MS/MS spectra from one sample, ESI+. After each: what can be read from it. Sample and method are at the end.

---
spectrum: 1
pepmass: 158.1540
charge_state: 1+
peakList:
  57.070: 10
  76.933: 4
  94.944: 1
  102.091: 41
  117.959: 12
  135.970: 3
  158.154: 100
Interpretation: C9H20NO+; most likely C9H19NO as [M+H]+. No structure assigned. Confidence 0.91. It comes off at 140 s.
Assigned peaks: 57.070 C4H9+ (loss of C5H11NO); 102.091 C5H12NO+ (loss of C4H8); 158.154 C9H20NO+ (precursor)

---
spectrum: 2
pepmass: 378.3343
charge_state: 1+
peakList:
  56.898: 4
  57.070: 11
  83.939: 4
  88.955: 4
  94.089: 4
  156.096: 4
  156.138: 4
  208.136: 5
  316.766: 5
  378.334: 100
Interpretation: Not annotated. It comes off at 166 s.

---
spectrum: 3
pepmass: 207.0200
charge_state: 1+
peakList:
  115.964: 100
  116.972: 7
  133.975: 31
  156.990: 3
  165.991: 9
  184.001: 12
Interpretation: Not annotated. It comes off at 319 s.

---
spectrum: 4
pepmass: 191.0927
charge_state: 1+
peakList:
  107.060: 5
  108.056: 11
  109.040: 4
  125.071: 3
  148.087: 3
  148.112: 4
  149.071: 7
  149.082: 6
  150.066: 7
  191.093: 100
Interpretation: Composition C9H11N4O+; not identified further. Confidence 1.00. It comes off at 342 s.
Assigned peaks: 107.060 C6H7N2+ (loss of C3H4N2O); 108.056 C5H6N3+ (loss of C4H5NO); 109.040 C5H5N2O+ (loss of C4H6N2); 125.071 C6H9N2O+ (loss of C3H2N2); 148.087 C8H10N3+ (loss of HNCO); 149.071 C8H9N2O+ (loss of CH2N2); 149.082 C7H9N4+ (loss of C2H2O); 150.066 C7H8N3O+ (loss of C2H3N); 191.093 C9H11N4O+ (precursor)

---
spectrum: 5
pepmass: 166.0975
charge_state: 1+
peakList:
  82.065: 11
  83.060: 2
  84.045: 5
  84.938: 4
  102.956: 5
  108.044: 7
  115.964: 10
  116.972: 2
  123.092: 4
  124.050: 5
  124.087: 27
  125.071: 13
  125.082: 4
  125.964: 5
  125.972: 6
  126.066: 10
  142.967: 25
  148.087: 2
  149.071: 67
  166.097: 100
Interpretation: Composition C8H12N3O+; not identified further. Confidence 0.93. It comes off at 343 s.
Assigned peaks: 82.065 C5H8N+ (loss of C3H4N2O); 84.045 C4H6NO+ (loss of C4H6N2); 108.044 C6H6NO+ (loss of C2H6N2); 123.092 C7H11N2+ (loss of HNCO); 124.050 C5H6N3O+ (loss of C3H6); 124.087 C6H10N3+ (loss of C2H2O); 125.071 C6H9N2O+ (loss of C2H3N); 126.066 C5H8N3O+ (loss of C3H4); 149.071 C8H9N2O+ (loss of NH3); 166.097 C8H12N3O+ (precursor)

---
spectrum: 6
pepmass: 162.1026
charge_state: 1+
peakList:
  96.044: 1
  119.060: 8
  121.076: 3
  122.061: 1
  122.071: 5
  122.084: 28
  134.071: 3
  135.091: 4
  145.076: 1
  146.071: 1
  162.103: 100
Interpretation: C9H12N3+; most likely C9H11N3 as [M+H]+. No structure assigned. Confidence 0.71. It comes off at 345 s.
Assigned peaks: 119.060 C7H7N2+ (loss of C2H5N); 121.076 C7H9N2+ (loss of C2H3N); 122.071 C6H8N3+ (loss of C3H4); 122.084 C7H10N2+•; 134.071 C7H8N3+ (loss of C2H4); 135.091 C8H11N2+ (loss of HCN); 145.076 C9H9N2+ (loss of NH3); 162.103 C9H12N3+ (precursor)

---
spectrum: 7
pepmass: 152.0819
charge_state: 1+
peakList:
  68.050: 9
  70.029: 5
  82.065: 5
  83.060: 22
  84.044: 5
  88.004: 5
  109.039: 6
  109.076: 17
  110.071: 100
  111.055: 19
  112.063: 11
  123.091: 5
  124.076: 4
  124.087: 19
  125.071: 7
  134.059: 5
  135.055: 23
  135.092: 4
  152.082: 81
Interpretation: Composition C7H10N3O+; not identified further. Confidence 1.00. It comes off at 345 s.
Assigned peaks: 68.050 C4H6N+ (loss of C3H4N2O); 70.029 C3H4NO+ (loss of C4H6N2); 82.065 C5H8N+ (loss of C2H2N2O); 83.060 C4H7N2+ (loss of C3H3NO); 84.044 C4H6NO+ (loss of C3H4N2); 109.039 C5H5N2O+ (loss of C2H5N); 109.076 C6H9N2+ (loss of HNCO); 110.071 C5H8N3+ (loss of C2H2O); 111.055 C5H7N2O+ (loss of C2H3N); 124.087 C6H10N3+ (loss of CO); 125.071 C6H9N2O+ (loss of HCN); 135.055 C7H7N2O+ (loss of NH3); 152.082 C7H10N3O+ (precursor)

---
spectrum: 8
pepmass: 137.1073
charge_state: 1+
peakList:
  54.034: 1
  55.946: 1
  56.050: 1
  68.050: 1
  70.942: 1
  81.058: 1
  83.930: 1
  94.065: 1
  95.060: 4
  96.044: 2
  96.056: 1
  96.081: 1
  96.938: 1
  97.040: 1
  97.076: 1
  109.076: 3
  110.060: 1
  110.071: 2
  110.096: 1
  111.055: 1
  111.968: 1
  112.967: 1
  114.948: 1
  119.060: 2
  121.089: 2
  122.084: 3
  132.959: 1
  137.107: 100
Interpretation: Composition C8H13N2+; not identified further. Likely class: Diazines. Confidence 1.00. It comes off at 348 s.
Assigned peaks: 54.034 C3H4N+ (loss of C5H9N); 56.050 C3H6N+ (loss of C5H7N); 68.050 C4H6N+ (loss of C4H7N); 94.065 C6H8N+ (loss of C2H5N); 95.060 C5H7N2+ (loss of C3H6); 96.081 C6H10N+ (loss of C2H3N); 97.076 C5H9N2+ (loss of C3H4); 109.076 C6H9N2+ (loss of C2H4); 110.096 C7H12N+ (loss of HCN); 121.089 C8H11N+•; 122.084 C7H10N2+•; 137.107 C8H13N2+ (precursor)

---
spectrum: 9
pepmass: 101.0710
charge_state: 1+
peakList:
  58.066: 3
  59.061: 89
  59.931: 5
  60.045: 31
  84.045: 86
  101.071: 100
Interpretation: Composition C4H9N2O+; not identified further. Likely class: Carboxylic acids and derivatives. Confidence 1.00. It comes off at 348 s.
Assigned peaks: 59.061 C2H7N2+ (loss of C2H2O); 60.045 C2H6NO+ (loss of C2H3N); 84.045 C4H6NO+ (loss of NH3); 101.071 C4H9N2O+ (precursor)

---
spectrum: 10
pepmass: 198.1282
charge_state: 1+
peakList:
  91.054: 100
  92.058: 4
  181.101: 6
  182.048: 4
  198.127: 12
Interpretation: Composition C14H16N+; not identified further. Confidence 1.00. It comes off at 350 s.
Assigned peaks: 91.054 C7H7+ (loss of C7H9N); 181.101 C14H13+ (loss of NH3); 198.127 C14H16N+ (precursor)

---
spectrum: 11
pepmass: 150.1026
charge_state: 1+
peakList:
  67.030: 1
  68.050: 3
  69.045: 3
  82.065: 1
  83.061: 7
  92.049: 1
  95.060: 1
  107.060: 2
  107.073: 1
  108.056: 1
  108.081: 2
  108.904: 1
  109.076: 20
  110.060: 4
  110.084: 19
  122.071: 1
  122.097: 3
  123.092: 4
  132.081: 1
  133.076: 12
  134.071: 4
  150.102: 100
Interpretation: Composition C8H12N3+; not identified further. Confidence 1.00. It comes off at 351 s.
Assigned peaks: 67.030 C3H3N2+ (loss of C5H9N); 68.050 C4H6N+ (loss of C4H6N2); 69.045 C3H5N2+ (loss of C5H7N); 82.065 C5H8N+ (loss of C3H4N2); 83.061 C4H7N2+ (loss of C4H5N); 95.060 C5H7N2+ (loss of C3H5N); 107.060 C6H7N2+ (loss of C2H5N); 108.056 C5H6N3+ (loss of C3H6); 108.081 C7H10N+ (loss of CH2N2); 109.076 C6H9N2+ (loss of C2H3N); 123.092 C7H11N2+ (loss of HCN); 133.076 C8H9N2+ (loss of NH3); 134.071 C7H8N3+ (loss of CH4); 150.102 C8H12N3+ (precursor)

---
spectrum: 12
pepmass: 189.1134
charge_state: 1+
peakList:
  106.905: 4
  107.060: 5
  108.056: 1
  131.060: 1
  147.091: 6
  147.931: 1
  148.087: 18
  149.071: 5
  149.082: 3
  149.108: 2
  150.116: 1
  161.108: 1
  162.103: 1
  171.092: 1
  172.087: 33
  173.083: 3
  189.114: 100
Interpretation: Composition C10H13N4+; not identified further. Confidence 1.00. It comes off at 351 s.
Assigned peaks: 107.060 C6H7N2+ (loss of C4H6N2); 108.056 C5H6N3+ (loss of C5H7N); 147.091 C9H11N2+ (loss of CH2N2); 148.087 C8H10N3+ (loss of C2H3N); 149.082 C7H9N4+ (loss of C3H4); 149.108 C9H13N2+ (loss of CN2); 172.087 C10H10N3+ (loss of NH3); 189.114 C10H13N4+ (precursor)

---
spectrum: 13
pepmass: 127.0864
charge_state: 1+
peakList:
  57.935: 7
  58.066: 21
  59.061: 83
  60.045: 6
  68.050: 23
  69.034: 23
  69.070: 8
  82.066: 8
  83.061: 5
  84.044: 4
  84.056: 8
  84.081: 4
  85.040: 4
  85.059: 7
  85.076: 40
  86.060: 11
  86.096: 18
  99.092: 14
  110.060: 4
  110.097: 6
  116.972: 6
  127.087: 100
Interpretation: C6H11N2O+; most likely C6H10N2O as [M+H]+. No structure assigned. Confidence 0.91. It comes off at 351 s.
Assigned peaks: 58.066 C3H8N+ (loss of C3H3NO); 59.061 C2H7N2+ (loss of C4H4O); 60.045 C2H6NO+ (loss of C4H5N); 68.050 C4H6N+ (loss of C2H5NO); 69.034 C4H5O+ (loss of C2H6N2); 69.070 C5H9+ (loss of CH2N2O); 82.066 C5H8N+ (loss of CH3NO); 83.061 C4H7N2+ (loss of C2H4O); 84.044 C4H6NO+ (loss of C2H5N); 84.081 C5H10N+ (loss of HNCO); 85.040 C3H5N2O+ (loss of C3H6); 85.076 C4H9N2+ (loss of C2H2O); 86.060 C4H8NO+ (loss of C2H3N); 99.092 C5H11N2+ (loss of CO); 110.060 C6H8NO+ (loss of NH3); 127.087 C6H11N2O+ (precursor)
Ranked candidates for C6H10N2O [M+H]+: 2,4-dimethyl-4,5-dihydro-1H-pyrimidin-6-one, CC1=NC(C)CC(=O)N1 0.45; 2-methyl-1,4,5,6-tetrahydro-1,3-diazepin-7-one, CC1=NCCCC(=O)N1 0.06; none of these 0.49

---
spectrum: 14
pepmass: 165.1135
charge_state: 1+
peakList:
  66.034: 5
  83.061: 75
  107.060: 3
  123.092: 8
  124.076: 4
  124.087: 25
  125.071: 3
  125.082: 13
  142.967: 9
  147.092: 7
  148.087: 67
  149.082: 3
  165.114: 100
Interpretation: Composition C8H13N4+; not identified further. Confidence 1.00. It comes off at 352 s.
Assigned peaks: 66.034 C4H4N+ (loss of C4H9N3); 83.061 C4H7N2+ (loss of C4H6N2); 107.060 C6H7N2+ (loss of C2H6N2); 123.092 C7H11N2+ (loss of CH2N2); 124.087 C6H10N3+ (loss of C2H3N); 125.082 C5H9N4+ (loss of C3H4); 148.087 C8H10N3+ (loss of NH3); 149.082 C7H9N4+ (loss of CH4); 165.114 C8H13N4+ (precursor)

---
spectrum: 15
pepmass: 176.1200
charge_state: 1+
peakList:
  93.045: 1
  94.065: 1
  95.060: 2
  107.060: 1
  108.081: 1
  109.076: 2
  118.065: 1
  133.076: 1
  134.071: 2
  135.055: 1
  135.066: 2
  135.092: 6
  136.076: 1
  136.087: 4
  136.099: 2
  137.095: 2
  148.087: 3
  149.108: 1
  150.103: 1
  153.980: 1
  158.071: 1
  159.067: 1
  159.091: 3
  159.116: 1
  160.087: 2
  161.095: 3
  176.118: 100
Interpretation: Composition C10H14N3+; not identified further. Confidence 0.92. It comes off at 353 s.
Assigned peaks: 93.045 C5H5N2+ (loss of C5H9N); 94.065 C6H8N+ (loss of C4H6N2); 95.060 C5H7N2+ (loss of C5H7N); 107.060 C6H7N2+ (loss of C4H7N); 108.081 C7H10N+ (loss of C3H4N2); 109.076 C6H9N2+ (loss of C4H5N); 118.065 C8H8N+ (loss of C2H6N2); 133.076 C8H9N2+ (loss of C2H5N); 134.071 C7H8N3+ (loss of C3H6); 135.092 C8H11N2+ (loss of C2H3N); 136.087 C7H10N3+ (loss of C3H4); 136.099 C8H12N2+•; 137.095 C7H11N3+•; 148.087 C8H10N3+ (loss of C2H4); 149.108 C9H13N2+ (loss of HCN); 150.103 C8H12N3+ (loss of C2H2); 159.091 C10H11N2+ (loss of NH3); 160.087 C9H10N3+ (loss of CH4); 161.095 C9H11N3+•; 176.118 C10H14N3+ (precursor)

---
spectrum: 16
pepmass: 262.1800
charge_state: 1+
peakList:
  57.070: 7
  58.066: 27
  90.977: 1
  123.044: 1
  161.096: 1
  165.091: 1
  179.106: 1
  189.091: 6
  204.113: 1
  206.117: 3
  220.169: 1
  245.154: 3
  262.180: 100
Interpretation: Composition C16H24NO2+; not identified further. Confidence 1.00. It comes off at 354 s.
Assigned peaks: 57.070 C4H9+; 58.066 C3H8N+; 189.091 C12H13O2+ (loss of C4H11N); 206.117 C12H16NO2+ (loss of C4H8); 245.154 C16H21O2+ (loss of NH3); 262.180 C16H24NO2+ (precursor)

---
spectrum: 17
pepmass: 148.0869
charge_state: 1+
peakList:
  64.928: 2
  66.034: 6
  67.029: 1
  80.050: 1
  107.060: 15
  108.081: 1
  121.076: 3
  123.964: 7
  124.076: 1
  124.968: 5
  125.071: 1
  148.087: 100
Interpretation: Composition C8H10N3+; not identified further. Confidence 1.00. It comes off at 354 s.
Assigned peaks: 66.034 C4H4N+ (loss of C4H6N2); 67.029 C3H3N2+ (loss of C5H7N); 80.050 C5H6N+ (loss of C3H4N2); 107.060 C6H7N2+ (loss of C2H3N); 108.081 C7H10N+ (loss of CN2); 121.076 C7H9N2+ (loss of HCN); 148.087 C8H10N3+ (precursor)

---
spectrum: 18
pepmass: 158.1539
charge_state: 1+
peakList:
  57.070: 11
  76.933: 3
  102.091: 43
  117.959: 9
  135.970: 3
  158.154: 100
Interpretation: C9H20NO+; most likely C9H19NO as [M+H]+. No structure assigned. Confidence 0.96. It comes off at 619 s.
Assigned peaks: 57.070 C4H9+ (loss of C5H11NO); 102.091 C5H12NO+ (loss of C4H8); 158.154 C9H20NO+ (precursor)

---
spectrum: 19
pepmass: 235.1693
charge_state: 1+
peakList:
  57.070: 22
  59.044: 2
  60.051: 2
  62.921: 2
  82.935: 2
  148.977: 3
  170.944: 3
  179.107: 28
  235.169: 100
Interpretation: C15H23O2+; most likely C15H22O2 as [M+H]+. No structure assigned. Confidence 0.95. It comes off at 633 s.
Assigned peaks: 57.070 C4H9+ (loss of C11H14O2); 179.107 C11H15O2+ (loss of C4H8); 235.169 C15H23O2+ (precursor)
Ranked candidates for C15H22O2 [M+H]+: 3,5-Ditert-butyl-4-hydroxybenzaldehyde, CC(C)(C)c1cc(C=O)cc(C(C)(C)C)c1O 0.45; 3,5-Di-tert-butylsalicylaldehyde, CC(C)(C)c1cc(C=O)c(O)c(C(C)(C)C)c1 0.07; 1-(4-butoxyphenyl)pentan-1-one, CCCCOc1ccc(C(=O)CCCC)cc1 0.04; none of these 0.44

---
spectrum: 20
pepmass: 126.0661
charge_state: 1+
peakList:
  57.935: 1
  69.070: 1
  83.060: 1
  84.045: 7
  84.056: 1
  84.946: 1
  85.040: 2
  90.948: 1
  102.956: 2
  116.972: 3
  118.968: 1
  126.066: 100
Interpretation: Composition C5H8N3O+; not identified further. Confidence 1.00. It comes off at 642 s.
Assigned peaks: 83.060 C4H7N2+ (loss of HNCO); 84.045 C4H6NO+ (loss of CH2N2); 84.056 C3H6N3+ (loss of C2H2O); 85.040 C3H5N2O+ (loss of C2H3N); 126.066 C5H8N3O+ (precursor)

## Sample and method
MS platform: Q Exactive
Run type: blank
Method: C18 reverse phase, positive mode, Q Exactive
Study: CMI - SEED - Cecum Metabolomics
Accession: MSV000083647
